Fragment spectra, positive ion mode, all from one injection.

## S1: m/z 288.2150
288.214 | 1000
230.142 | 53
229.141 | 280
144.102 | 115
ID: Ion formula C15H30NO4+; adduct and structure open. Elutes at 299 s.
Fragment ions: 288.214 precursor; 229.141 C12H21O4+ (C3H9N lost); 144.102 C7H14NO2+

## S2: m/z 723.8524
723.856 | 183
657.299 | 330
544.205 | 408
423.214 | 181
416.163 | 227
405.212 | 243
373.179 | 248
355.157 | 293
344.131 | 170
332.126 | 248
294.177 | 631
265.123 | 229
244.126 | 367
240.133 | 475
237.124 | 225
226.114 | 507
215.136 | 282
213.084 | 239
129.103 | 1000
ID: Unassigned. Elutes at 249 s.

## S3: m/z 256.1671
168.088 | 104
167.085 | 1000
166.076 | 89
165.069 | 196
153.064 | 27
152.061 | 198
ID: Ion formula C17H22NO+; adduct and structure open. Likely class: Benzene and substituted derivatives. Elutes at 294 s.
Fragment ions: 167.085 C13H11+ (C4H11NO lost)

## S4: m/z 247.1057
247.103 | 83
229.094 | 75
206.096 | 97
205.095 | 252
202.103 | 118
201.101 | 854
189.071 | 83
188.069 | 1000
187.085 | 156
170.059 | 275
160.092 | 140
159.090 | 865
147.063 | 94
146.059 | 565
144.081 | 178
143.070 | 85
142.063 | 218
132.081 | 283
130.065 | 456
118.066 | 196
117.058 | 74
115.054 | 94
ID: [M+H]+, C13H14N2O3, CC(=O)NC(Cc1c[nH]c2ccccc12)C(=O)O, N-Acetyltryptophan [level 2]. Compound class: Carboxylic acids and derivatives. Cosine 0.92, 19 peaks. Elutes at 235 s.
Fragment ions: 201.101 C12H13N2O+ (CH2O2 lost); 188.069 C11H10NO2+ (*C(Cc1c[nH]c2ccccc12)C(=O)O); 187.085 C11H11N2O+ (C2H4O2 lost); 170.059 C11H8NO+ (C2H7NO2 lost); 159.090 C10H11N2+ tryptophan immonium; 146.059 C9H8NO+; 144.081 C10H10N+; 143.070 C7H11O3+; 132.081 C9H10N+ (*Cc1c[nH]c2ccccc12); 130.065 C9H8N+ indolylmethyl (quinolinium); 118.066 C8H8N+ (*c1c[nH]c2ccccc12); 115.054 C9H7+

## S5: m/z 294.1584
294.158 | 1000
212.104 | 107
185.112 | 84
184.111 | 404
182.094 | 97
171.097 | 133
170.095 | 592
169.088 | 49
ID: C18H19N3O, seen as [M+H]+. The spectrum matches ondansetron, c1cn(CC2CCc3c(c4ccccc4n3C)C2=O)c(C)n1 (MSI level 2). Class: Organoheterocyclic compounds > Indoles and derivatives. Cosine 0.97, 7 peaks. Elutes at 247 s.
Fragment ions: 294.158 precursor; 184.111 C13H14N+; 170.095 C12H12N+

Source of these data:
Organism or sample type: Homo sapiens
MS platform: maXis
Preparation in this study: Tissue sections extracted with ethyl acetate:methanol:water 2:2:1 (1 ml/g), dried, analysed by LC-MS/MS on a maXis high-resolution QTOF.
Extract: ethyl acetate:methanol:water 2:2:1
Clinical group: cystic fibrosis
Material: lung tissue
Data set: Cystic Fibrosis Human lung tissue
